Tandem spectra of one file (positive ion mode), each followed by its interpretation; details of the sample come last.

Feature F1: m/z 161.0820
79.0297 : 11 = C4H3N2+ loss of C4H6N2
92.0499 : 7 = C6H6N+ loss of C2H3N3
93.0452 : 50 = C5H5N2+ loss of C3H4N2
94.0416 : 3
95.0608 : 16 = C5H7N2+ loss of C3H2N2
96.0448 : 20
105.0339 : 8
105.0461 : 4
107.0609 : 7 = C6H7N2+ loss of C2H2N2
108.0560 : 6 = C5H6N3+ loss of C3H3N
111.0556 : 9
119.0620 : 18
120.0558 : 81 = C6H6N3+ loss of C2H3N
121.0644 : 22 = C6H7N3+•
134.0712 : 16 = C7H8N3+ loss of HCN
136.0506 : 4
161.0822 : 100 = precursor
Annotation: Ion formula C8H9N4+; adduct and structure open. Estimated probability 1.00. RT 0.3 min.

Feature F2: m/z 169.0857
79.0548 : 28 = C6H7+ loss of C3H6O3
81.0704 : 44 = C6H9+ loss of C3H4O3
83.0497 : 48 = C5H7O+ loss of C4H6O2
85.0290 : 33 = C4H5O2+ loss of C5H8O
88.9698 : 42
95.0496 : 78 = C6H7O+ loss of C3H6O2
97.0652 : 33 = C6H9O+ loss of C3H4O2
109.0287 : 34 = C6H5O2+ loss of C3H8O
109.0650 : 73 = C7H9O+ loss of C2H4O2
111.0443 : 100 = C6H7O2+ loss of C3H6O
113.9639 : 34
123.0442 : 31 = C7H7O2+ loss of C2H6O
123.0806 : 39
124.0758 : 75
125.0599 : 81 = C7H9O2+ loss of C2H4O
139.0389 : 52 = C7H7O3+ loss of C2H6
141.0546 : 53 = C7H9O3+ loss of C2H4
169.0866 : 41 = precursor
Annotation: The ion is best explained as C9H13O3+. RT 0.5 min.

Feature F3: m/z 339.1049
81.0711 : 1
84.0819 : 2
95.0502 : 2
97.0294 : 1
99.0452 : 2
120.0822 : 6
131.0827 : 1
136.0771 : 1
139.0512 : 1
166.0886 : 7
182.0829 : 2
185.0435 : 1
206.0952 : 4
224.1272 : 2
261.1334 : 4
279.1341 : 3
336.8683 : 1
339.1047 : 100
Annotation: No annotation. RT 0.6 min.

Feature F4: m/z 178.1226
85.0298 : 4
90.9482 : 4
91.0547 : 15 = C7H7+ loss of C4H9NO
95.0496 : 4 = C6H7O+ loss of C5H9N
97.0652 : 6 = C6H9O+ loss of C5H7N
105.0715 : 4
109.0650 : 4 = C7H9O+ loss of C4H7N
119.0493 : 42 = C8H7O+ loss of C3H9N
131.9746 : 4
136.0755 : 7 = C8H10NO+ loss of C3H6
137.0598 : 6
147.0439 : 11
151.0759 : 4
155.9746 : 7
161.0595 : 5
162.0910 : 4 = C10H12NO+ loss of CH4
172.9535 : 4
178.1225 : 100 = precursor
Annotation: Ion C11H16NO+, likely [M+H]+ of C11H15NO; structure open. Estimated probability 0.94. RT 0.6 min.

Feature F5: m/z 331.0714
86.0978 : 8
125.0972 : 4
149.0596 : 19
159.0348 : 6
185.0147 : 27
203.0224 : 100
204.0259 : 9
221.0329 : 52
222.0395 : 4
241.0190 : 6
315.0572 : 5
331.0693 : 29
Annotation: Not annotated. RT 0.9 min.

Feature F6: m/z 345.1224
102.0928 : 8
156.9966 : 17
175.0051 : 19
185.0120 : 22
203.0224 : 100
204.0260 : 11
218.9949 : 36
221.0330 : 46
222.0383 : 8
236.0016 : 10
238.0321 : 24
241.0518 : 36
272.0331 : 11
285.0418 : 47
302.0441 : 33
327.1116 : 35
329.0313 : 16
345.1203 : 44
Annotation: Unknown. RT 0.9 min.

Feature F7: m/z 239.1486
89.0602 : 100 = C4H9O2+ loss of C6H14O4
90.0635 : 5
133.0859 : 46 = C6H13O3+ loss of C4H10O3
151.0963 : 4 = C6H15O4+ loss of C4H8O2
177.1120 : 5 = C8H17O4+ loss of C2H6O2
195.1225 : 7 = C8H19O5+ loss of C2H4O
217.9978 : 5
239.1482 : 10 = precursor
Annotation: Ion formula C10H23O6+; adduct and structure open. Possibly formed in the source. Estimated probability 0.99. RT 0.9 min.

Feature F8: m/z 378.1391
85.0289 : 11 = C4H5O2+
95.0496 : 7 = C6H7O+
97.0298 : 5
123.0442 : 16 = C7H7O2+
140.0467 : 48 = C7H8O3+•
155.0702 : 62 = C8H11O3+
156.0740 : 6
180.0891 : 6
181.0492 : 10 = C9H9O4+ loss of C6H15NO6
199.0599 : 100 = C9H11O5+ loss of C6H13NO5
200.0632 : 10
261.1344 : 4 = C12H21O6+ loss of C3H3NO4
Annotation: Glucosyringic acid, COc1cc(C(=O)O)cc(OC)c1OC1OC(CO)C(O)C(O)C1O or a close isomer (C15H20O10, [M+NH4]+). Class: Tannins. Estimated probability 0.94. RT 1.0 min.
Candidates for C15H20O10 [M+NH4]+, with the chance of each: Glucosyringic acid, COc1cc(C(=O)O)cc(OC)c1OC1OC(CO)C(O)C(O)C1O: 0.40 | Benzoic acid + 1O, 2MeO, O-Hex, COc1cc(C(=O)OC2OC(CO)C(O)C(O)C2O)cc(OC)c1O: 0.12 | something else: 0.48

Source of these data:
Source given for the study: environmental samples
MS platform: Q Exactive
Study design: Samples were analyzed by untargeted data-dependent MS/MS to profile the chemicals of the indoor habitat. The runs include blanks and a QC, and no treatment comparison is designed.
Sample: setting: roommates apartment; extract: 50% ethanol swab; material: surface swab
Data set: MS Human Habitat Group 4
Keywords: Room, floor, furniture, environment
